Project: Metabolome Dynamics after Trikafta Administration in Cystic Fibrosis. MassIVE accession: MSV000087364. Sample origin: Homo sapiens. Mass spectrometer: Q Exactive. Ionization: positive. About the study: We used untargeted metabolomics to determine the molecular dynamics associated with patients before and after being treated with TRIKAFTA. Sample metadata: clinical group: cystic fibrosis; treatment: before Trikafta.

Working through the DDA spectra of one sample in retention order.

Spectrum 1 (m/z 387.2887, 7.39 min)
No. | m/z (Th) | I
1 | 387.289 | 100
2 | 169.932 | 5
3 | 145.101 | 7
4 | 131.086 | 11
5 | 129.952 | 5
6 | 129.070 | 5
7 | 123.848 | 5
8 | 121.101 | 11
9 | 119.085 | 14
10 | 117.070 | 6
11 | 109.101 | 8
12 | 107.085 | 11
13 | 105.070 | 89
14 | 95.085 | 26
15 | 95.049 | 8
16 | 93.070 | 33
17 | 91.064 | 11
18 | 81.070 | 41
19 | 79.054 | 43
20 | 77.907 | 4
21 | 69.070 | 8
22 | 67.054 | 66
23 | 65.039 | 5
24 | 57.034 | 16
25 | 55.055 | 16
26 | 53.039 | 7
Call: Ion formula C25H39O3+; adduct and structure open. May be an in-source fragment.
Peak formulas, by exact mass: m/z 387.289 C25H39O3+ precursor; m/z 145.101 C11H13+; m/z 131.086 C10H11+; m/z 129.070 C10H9+; m/z 121.101 C9H13+; m/z 119.085 C9H11+; m/z 117.070 C9H9+; m/z 109.101 C8H13+; m/z 107.085 C8H11+; m/z 105.070 C8H9+; m/z 95.085 C7H11+; m/z 95.049 C6H7O+; m/z 93.070 C7H9+; m/z 81.070 C6H9+; m/z 79.054 C6H7+; m/z 69.070 C5H9+; m/z 67.054 C5H7+; m/z 65.039 C5H5+; m/z 57.034 C3H5O+; m/z 55.055 C4H7+; m/z 53.039 C4H5+

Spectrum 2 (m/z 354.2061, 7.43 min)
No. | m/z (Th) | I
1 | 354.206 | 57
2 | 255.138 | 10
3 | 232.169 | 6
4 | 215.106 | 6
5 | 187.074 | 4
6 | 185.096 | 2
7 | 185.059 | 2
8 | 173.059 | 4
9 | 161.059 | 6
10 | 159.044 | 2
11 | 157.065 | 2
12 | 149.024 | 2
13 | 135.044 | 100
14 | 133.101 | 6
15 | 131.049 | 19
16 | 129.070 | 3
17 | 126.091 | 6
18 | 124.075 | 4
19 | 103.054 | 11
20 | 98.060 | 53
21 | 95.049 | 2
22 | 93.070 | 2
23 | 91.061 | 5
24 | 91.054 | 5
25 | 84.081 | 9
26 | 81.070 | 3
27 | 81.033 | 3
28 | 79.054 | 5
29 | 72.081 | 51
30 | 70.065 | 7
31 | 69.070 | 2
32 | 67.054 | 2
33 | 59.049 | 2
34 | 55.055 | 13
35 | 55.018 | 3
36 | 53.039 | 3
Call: Ion formula C22H28NO3+; adduct and structure open.
Peak formulas, by exact mass: m/z 354.206 C22H28NO3+ precursor; m/z 255.138 C17H19O2+ (loss of C5H9NO); m/z 232.169 C15H22NO+; m/z 215.106 C14H15O2+; m/z 161.059 C10H9O2+; m/z 135.044 C8H7O2+; m/z 133.101 C10H13+; m/z 131.049 C9H7O+; m/z 126.091 C7H12NO+; m/z 103.054 C8H7+; m/z 98.060 C5H8NO+; m/z 91.054 C7H7+; m/z 84.081 C5H10N+; m/z 79.054 C6H7+; m/z 72.081 C4H10N+; m/z 70.065 C4H8N+; m/z 55.055 C4H7+

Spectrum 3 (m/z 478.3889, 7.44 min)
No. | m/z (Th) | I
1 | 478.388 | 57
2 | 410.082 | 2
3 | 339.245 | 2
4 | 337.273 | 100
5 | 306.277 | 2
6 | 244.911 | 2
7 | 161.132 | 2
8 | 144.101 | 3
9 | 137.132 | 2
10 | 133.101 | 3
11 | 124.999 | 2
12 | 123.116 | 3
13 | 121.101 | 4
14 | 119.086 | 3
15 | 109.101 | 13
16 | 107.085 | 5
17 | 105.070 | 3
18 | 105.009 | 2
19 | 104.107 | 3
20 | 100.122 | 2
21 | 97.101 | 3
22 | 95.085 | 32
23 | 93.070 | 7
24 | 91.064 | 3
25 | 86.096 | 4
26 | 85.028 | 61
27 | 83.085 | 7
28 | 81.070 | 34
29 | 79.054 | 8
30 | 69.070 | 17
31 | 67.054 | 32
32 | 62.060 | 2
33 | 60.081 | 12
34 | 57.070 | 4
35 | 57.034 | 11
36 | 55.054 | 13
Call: Ion formula C29H52NO4+; adduct and structure open.
Peak formulas, by exact mass: m/z 478.388 C29H52NO4+ precursor; m/z 337.273 C21H37O3+; m/z 121.101 C9H13+; m/z 109.101 C8H13+; m/z 107.085 C8H11+; m/z 95.085 C7H11+; m/z 93.070 C7H9+; m/z 86.096 C5H12N+; m/z 85.028 C4H5O2+; m/z 83.085 C6H11+; m/z 81.070 C6H9+; m/z 79.054 C6H7+; m/z 69.070 C5H9+; m/z 67.054 C5H7+; m/z 60.081 C3H10N+; m/z 57.070 C4H9+; m/z 57.034 C3H5O+; m/z 55.054 C4H7+

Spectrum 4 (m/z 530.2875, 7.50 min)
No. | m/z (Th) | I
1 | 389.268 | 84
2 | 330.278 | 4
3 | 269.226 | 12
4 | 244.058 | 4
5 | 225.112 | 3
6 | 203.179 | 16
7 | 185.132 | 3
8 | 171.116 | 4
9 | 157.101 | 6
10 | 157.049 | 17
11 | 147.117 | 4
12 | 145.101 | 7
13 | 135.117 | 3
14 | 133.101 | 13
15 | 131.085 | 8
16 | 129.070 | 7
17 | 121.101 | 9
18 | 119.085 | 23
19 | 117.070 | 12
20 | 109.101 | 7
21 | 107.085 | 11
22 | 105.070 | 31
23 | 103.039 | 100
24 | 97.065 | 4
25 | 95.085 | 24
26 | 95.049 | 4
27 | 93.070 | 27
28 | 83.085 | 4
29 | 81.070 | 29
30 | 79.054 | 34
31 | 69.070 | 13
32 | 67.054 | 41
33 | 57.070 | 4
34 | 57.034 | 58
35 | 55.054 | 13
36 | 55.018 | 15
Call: Ion formula C26H45NO8P+; adduct and structure open.
Peak formulas, by exact mass: m/z 389.268 C24H37O4+; m/z 269.226 C20H29+; m/z 244.058 C6H15NO7P+; m/z 203.179 C15H23+; m/z 171.116 C13H15+; m/z 157.101 C12H13+; m/z 157.049 C7H9O4+; m/z 147.117 C11H15+; m/z 145.101 C11H13+; m/z 133.101 C10H13+; m/z 131.085 C10H11+; m/z 129.070 C10H9+; m/z 121.101 C9H13+; m/z 119.085 C9H11+; m/z 117.070 C9H9+; m/z 109.101 C8H13+; m/z 107.085 C8H11+; m/z 105.070 C8H9+; m/z 103.039 C4H7O3+; m/z 95.085 C7H11+; m/z 95.049 C6H7O+; m/z 93.070 C7H9+; m/z 83.085 C6H11+; m/z 81.070 C6H9+; m/z 79.054 C6H7+; m/z 69.070 C5H9+; m/z 67.054 C5H7+; m/z 57.034 C3H5O+; m/z 55.054 C4H7+; m/z 55.018 C3H3O+

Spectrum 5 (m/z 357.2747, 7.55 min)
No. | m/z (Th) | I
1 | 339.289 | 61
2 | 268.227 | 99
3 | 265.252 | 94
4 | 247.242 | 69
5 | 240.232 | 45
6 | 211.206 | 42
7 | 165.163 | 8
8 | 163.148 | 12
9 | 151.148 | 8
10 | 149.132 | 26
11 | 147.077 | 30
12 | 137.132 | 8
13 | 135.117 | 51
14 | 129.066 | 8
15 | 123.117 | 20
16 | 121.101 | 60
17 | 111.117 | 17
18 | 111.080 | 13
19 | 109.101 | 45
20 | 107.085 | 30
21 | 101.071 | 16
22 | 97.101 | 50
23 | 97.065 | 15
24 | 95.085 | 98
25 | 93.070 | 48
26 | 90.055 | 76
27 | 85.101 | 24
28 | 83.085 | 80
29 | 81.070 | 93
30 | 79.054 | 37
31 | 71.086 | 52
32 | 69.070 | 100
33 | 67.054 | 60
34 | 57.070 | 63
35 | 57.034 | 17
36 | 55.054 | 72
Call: C19H37N2O4+ fits the precursor and fragments; [M+H]+ of C19H36N2O4. Structure not assigned.
Peak formulas, by exact mass: m/z 268.227 C16H30NO2+ (loss of C3H7NO2); m/z 265.252 C18H33O+ (loss of CH4N2O3); m/z 247.242 C18H31+; m/z 240.232 C15H30NO+; m/z 211.206 C14H27O+; m/z 165.163 C12H21+; m/z 163.148 C12H19+; m/z 151.148 C11H19+; m/z 149.132 C11H17+; m/z 147.077 C5H11N2O3+; m/z 137.132 C10H17+; m/z 135.117 C10H15+; m/z 129.066 C5H9N2O2+; m/z 123.117 C9H15+; m/z 121.101 C9H13+; m/z 111.117 C8H15+; m/z 111.080 C7H11O+; m/z 109.101 C8H13+; m/z 107.085 C8H11+; m/z 101.071 C4H9N2O+; m/z 97.101 C7H13+; m/z 97.065 C6H9O+; m/z 95.085 C7H11+; m/z 93.070 C7H9+; m/z 90.055 C3H8NO2+; m/z 85.101 C6H13+; m/z 83.085 C6H11+; m/z 81.070 C6H9+; m/z 79.054 C6H7+; m/z 71.086 C5H11+; m/z 69.070 C5H9+; m/z 67.054 C5H7+; m/z 57.070 C4H9+; m/z 57.034 C3H5O+; m/z 55.054 C4H7+

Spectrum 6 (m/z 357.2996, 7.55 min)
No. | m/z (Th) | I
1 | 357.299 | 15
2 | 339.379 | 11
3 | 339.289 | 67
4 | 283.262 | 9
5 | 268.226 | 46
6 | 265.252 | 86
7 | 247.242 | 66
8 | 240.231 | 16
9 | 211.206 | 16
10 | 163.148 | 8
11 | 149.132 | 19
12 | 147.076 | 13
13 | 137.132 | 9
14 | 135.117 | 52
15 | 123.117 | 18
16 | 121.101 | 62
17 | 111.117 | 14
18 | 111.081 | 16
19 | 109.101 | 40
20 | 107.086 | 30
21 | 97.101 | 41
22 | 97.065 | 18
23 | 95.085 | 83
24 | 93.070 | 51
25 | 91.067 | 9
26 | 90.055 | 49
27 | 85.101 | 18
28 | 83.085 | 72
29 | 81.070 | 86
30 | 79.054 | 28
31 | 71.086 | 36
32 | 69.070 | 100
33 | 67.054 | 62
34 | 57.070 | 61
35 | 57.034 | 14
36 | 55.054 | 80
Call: [M+H]+ of MG 18:1, C21H40O4.
Peak formulas, by exact mass: m/z 357.299 C21H41O4+ precursor; m/z 339.289 C21H39O3+ (loss of H2O); m/z 283.262 C18H35O2+ (loss of C3H6O2); m/z 265.252 C18H33O+ (loss of C3H8O3); m/z 247.242 C18H31+; m/z 211.206 C14H27O+; m/z 163.148 C12H19+; m/z 149.132 C11H17+; m/z 137.132 C10H17+; m/z 135.117 C10H15+; m/z 123.117 C9H15+; m/z 121.101 C9H13+; m/z 111.117 C8H15+; m/z 111.081 C7H11O+; m/z 109.101 C8H13+; m/z 107.086 C8H11+; m/z 97.101 C7H13+; m/z 97.065 C6H9O+; m/z 95.085 C7H11+; m/z 93.070 C7H9+; m/z 85.101 C6H13+; m/z 83.085 C6H11+; m/z 81.070 C6H9+; m/z 79.054 C6H7+; m/z 71.086 C5H11+; m/z 69.070 C5H9+; m/z 67.054 C5H7+; m/z 57.070 C4H9+; m/z 57.034 C3H5O+; m/z 55.054 C4H7+

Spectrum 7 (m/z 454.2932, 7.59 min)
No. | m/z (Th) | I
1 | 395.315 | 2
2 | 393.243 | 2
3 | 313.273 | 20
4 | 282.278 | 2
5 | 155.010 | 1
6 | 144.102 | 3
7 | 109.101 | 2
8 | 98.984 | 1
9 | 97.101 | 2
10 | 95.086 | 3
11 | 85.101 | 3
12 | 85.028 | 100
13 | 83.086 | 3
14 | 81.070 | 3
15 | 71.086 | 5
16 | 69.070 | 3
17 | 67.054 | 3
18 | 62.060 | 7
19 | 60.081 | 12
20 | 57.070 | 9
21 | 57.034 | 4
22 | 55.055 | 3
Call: [M+H]+ of LPE 16:0, C21H44NO7P.
Peak formulas, by exact mass: m/z 313.273 C19H37O3+; m/z 85.028 C4H5O2+; m/z 71.086 C5H11+; m/z 62.060 C2H8NO+; m/z 60.081 C3H10N+; m/z 57.070 C4H9+; m/z 57.034 C3H5O+

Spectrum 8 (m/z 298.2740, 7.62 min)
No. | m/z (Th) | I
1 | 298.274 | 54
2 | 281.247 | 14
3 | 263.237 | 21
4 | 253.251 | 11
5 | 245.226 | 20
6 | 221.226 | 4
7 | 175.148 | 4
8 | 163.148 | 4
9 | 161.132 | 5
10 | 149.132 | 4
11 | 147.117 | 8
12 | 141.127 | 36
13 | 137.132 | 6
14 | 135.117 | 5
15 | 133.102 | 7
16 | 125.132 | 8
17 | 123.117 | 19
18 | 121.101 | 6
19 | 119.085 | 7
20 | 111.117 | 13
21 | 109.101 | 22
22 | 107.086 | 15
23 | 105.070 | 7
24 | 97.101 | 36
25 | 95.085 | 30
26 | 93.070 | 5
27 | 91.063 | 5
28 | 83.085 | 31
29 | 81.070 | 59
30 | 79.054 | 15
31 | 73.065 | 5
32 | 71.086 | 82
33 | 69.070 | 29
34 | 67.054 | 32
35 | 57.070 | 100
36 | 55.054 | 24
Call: Ion formula C18H36NO2+; adduct and structure open. Class: Fatty Acyls.
Peak formulas, by exact mass: m/z 298.274 C18H36NO2+ precursor; m/z 281.247 C18H33O2+ (loss of NH3); m/z 263.237 C18H31O+ (loss of H2O + NH3); m/z 253.251 C17H33O+ (loss of CH3NO); m/z 245.226 C18H29+ (loss of 2 H2O + NH3); m/z 163.148 C12H19+; m/z 161.132 C12H17+; m/z 149.132 C11H17+; m/z 147.117 C11H15+; m/z 141.127 C9H17O+; m/z 137.132 C10H17+; m/z 135.117 C10H15+; m/z 133.102 C10H13+; m/z 125.132 C9H17+; m/z 123.117 C9H15+; m/z 121.101 C9H13+; m/z 119.085 C9H11+; m/z 111.117 C8H15+; m/z 109.101 C8H13+; m/z 107.086 C8H11+; m/z 105.070 C8H9+; m/z 97.101 C7H13+; m/z 95.085 C7H11+; m/z 93.070 C7H9+; m/z 83.085 C6H11+; m/z 81.070 C6H9+; m/z 79.054 C6H7+; m/z 73.065 C4H9O+; m/z 71.086 C5H11+; m/z 69.070 C5H9+; m/z 67.054 C5H7+; m/z 57.070 C4H9+; m/z 55.054 C4H7+

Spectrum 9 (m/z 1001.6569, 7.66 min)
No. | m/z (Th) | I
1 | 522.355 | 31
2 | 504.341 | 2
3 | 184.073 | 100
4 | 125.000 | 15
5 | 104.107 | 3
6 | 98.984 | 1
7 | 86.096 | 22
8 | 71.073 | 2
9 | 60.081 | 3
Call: No annotation.

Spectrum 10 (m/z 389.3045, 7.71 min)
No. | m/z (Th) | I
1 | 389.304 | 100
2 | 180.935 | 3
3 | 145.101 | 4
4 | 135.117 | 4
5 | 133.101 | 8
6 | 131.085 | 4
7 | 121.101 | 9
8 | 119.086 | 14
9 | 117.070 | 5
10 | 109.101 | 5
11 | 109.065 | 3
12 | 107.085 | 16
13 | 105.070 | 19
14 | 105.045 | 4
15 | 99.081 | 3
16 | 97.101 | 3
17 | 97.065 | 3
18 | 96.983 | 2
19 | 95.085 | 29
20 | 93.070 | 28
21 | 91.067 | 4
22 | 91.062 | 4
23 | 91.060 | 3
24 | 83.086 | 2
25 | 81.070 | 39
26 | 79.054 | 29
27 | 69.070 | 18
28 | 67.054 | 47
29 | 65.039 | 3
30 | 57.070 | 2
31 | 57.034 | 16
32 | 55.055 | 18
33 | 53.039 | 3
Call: Ion formula C25H41O3+; adduct and structure open. May be an in-source fragment.
Peak formulas, by exact mass: m/z 389.304 C25H41O3+ precursor; m/z 145.101 C11H13+; m/z 135.117 C10H15+; m/z 133.101 C10H13+; m/z 131.085 C10H11+; m/z 121.101 C9H13+; m/z 119.086 C9H11+; m/z 117.070 C9H9+; m/z 109.101 C8H13+; m/z 109.065 C7H9O+; m/z 107.085 C8H11+; m/z 105.070 C8H9+; m/z 99.081 C6H11O+; m/z 97.101 C7H13+; m/z 97.065 C6H9O+; m/z 95.085 C7H11+; m/z 93.070 C7H9+; m/z 83.086 C6H11+; m/z 81.070 C6H9+; m/z 79.054 C6H7+; m/z 69.070 C5H9+; m/z 67.054 C5H7+; m/z 65.039 C5H5+; m/z 57.070 C4H9+; m/z 57.034 C3H5O+; m/z 55.055 C4H7+; m/z 53.039 C4H5+

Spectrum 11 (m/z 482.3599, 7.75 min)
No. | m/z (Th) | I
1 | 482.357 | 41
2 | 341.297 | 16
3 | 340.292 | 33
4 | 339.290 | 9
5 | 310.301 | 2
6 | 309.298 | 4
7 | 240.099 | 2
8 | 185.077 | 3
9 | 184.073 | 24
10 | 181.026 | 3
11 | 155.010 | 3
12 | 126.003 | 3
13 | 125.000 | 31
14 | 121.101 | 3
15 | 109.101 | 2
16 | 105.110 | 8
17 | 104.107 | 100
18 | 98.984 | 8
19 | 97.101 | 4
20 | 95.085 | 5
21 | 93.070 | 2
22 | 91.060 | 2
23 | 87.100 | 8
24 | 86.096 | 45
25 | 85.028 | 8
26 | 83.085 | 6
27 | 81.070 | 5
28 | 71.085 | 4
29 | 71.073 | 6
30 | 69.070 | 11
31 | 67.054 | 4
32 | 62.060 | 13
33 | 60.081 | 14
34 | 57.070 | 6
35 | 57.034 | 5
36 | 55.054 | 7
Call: Ion formula C24H53NO6P+; adduct and structure open.
Peak formulas, by exact mass: m/z 482.357 C24H53NO6P+ precursor; m/z 339.290 C21H39O3+; m/z 184.073 C5H15NO4P+; m/z 125.000 C2H6O4P+; m/z 104.107 C5H14NO+; m/z 98.984 H4O4P+; m/z 95.085 C7H11+; m/z 86.096 C5H12N+; m/z 85.028 C4H5O2+; m/z 83.085 C6H11+; m/z 81.070 C6H9+; m/z 69.070 C5H9+; m/z 67.054 C5H7+; m/z 62.060 C2H8NO+; m/z 60.081 C3H10N+; m/z 57.070 C4H9+; m/z 57.034 C3H5O+; m/z 55.054 C4H7+

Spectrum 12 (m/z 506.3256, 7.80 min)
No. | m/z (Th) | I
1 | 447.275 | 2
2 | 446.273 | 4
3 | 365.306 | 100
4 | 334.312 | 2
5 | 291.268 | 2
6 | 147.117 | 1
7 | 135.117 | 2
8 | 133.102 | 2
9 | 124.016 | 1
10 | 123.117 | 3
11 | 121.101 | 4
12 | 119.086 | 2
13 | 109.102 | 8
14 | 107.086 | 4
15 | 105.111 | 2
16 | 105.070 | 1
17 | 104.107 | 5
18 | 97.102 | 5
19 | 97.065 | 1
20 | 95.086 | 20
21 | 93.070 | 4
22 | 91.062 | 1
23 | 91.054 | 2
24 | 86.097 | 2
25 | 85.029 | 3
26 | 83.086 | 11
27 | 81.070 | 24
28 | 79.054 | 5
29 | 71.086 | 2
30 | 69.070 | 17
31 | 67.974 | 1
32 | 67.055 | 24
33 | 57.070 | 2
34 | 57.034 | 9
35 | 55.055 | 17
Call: lysophosphatidylethanolamine; LPE 20:2; C25H48NO7P; [M+H]+. Double-bond position and branching are not determined.
Peak formulas, by exact mass: m/z 365.306 C23H41O3+; m/z 109.102 C8H13+; m/z 97.102 C7H13+; m/z 95.086 C7H11+; m/z 93.070 C7H9+; m/z 83.086 C6H11+; m/z 81.070 C6H9+; m/z 79.054 C6H7+; m/z 69.070 C5H9+; m/z 67.055 C5H7+; m/z 57.034 C3H5O+; m/z 55.055 C4H7+

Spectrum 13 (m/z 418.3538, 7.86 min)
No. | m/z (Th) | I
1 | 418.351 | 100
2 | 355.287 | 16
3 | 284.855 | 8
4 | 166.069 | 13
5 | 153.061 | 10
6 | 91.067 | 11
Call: Unknown.

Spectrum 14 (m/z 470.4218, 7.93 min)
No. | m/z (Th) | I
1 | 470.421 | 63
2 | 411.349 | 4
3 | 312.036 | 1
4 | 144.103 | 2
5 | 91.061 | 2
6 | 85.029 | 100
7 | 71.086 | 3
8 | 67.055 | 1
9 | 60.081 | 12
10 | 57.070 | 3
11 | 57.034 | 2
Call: Fragments are those of a acylcarnitine. Mass fits CAR 21:0, C28H55NO4, as [M+H]+.
Peak formulas, by exact mass: m/z 470.421 C28H56NO4+ precursor; m/z 85.029 C4H5O2+; m/z 60.081 C3H10N+

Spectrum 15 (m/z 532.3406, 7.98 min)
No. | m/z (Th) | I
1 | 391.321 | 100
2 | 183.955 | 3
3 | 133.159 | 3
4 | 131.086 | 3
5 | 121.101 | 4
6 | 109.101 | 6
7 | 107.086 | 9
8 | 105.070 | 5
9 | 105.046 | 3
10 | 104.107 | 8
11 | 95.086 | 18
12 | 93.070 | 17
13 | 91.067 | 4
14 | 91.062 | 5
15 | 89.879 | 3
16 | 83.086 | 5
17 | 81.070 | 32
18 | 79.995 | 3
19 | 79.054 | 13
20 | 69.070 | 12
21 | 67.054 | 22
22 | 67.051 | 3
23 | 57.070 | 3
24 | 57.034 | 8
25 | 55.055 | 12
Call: Lipid: LPE 22:3 (C27H50NO7P, [M+H]+). Double-bond position and branching are not determined.
Peak formulas, by exact mass: m/z 391.321 C25H43O3+; m/z 121.101 C9H13+; m/z 109.101 C8H13+; m/z 107.086 C8H11+; m/z 105.070 C8H9+; m/z 95.086 C7H11+; m/z 93.070 C7H9+; m/z 83.086 C6H11+; m/z 81.070 C6H9+; m/z 79.054 C6H7+; m/z 69.070 C5H9+; m/z 67.054 C5H7+; m/z 57.034 C3H5O+; m/z 55.055 C4H7+

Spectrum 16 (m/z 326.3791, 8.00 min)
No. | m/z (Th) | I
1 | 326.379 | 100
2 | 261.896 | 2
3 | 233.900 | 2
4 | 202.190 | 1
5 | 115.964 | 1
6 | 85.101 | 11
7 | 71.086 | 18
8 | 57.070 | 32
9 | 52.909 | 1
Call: Ion formula C22H48N+; adduct and structure open.
Peak formulas, by exact mass: m/z 326.379 C22H48N+ precursor; m/z 85.101 C6H13+; m/z 71.086 C5H11+; m/z 57.070 C4H9+

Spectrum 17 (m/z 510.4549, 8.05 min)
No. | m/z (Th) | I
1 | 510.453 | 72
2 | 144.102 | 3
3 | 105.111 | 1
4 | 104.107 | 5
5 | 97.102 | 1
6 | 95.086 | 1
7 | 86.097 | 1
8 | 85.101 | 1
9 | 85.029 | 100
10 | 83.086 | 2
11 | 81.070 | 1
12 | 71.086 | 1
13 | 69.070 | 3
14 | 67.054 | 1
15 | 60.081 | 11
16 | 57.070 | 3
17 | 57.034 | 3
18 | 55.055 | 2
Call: Ion formula C31H60NO4+; adduct and structure open.
Peak formulas, by exact mass: m/z 510.453 C31H60NO4+ precursor; m/z 104.107 C5H14NO+; m/z 85.029 C4H5O2+; m/z 60.081 C3H10N+

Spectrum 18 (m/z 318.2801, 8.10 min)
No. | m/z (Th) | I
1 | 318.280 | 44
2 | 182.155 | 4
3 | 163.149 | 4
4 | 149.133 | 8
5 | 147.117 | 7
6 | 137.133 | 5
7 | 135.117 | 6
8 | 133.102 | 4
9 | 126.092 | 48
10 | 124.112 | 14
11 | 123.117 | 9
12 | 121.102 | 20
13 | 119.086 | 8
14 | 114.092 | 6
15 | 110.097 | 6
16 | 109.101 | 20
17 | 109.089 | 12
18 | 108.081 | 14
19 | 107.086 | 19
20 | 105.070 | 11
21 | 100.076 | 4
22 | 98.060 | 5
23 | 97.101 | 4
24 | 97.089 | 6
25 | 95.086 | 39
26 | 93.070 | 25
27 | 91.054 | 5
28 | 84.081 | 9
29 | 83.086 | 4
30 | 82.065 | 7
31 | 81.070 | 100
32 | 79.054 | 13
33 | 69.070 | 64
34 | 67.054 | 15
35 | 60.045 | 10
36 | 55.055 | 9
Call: Ion formula C21H36NO+; adduct and structure open.
Peak formulas, by exact mass: m/z 318.280 C21H36NO+ precursor; m/z 163.149 C12H19+; m/z 149.133 C11H17+; m/z 147.117 C11H15+; m/z 137.133 C10H17+; m/z 135.117 C10H15+; m/z 126.092 C7H12NO+; m/z 124.112 C8H14N+; m/z 123.117 C9H15+; m/z 121.102 C9H13+; m/z 119.086 C9H11+; m/z 114.092 C6H12NO+; m/z 110.097 C7H12N+; m/z 109.101 C8H13+; m/z 108.081 C7H10N+; m/z 107.086 C8H11+; m/z 105.070 C8H9+; m/z 100.076 C5H10NO+; m/z 98.060 C5H8NO+; m/z 95.086 C7H11+; m/z 93.070 C7H9+; m/z 91.054 C7H7+; m/z 84.081 C5H10N+; m/z 83.086 C6H11+; m/z 82.065 C5H8N+; m/z 81.070 C6H9+; m/z 79.054 C6H7+; m/z 69.070 C5H9+; m/z 67.054 C5H7+; m/z 60.045 C2H6NO+; m/z 55.055 C4H7+
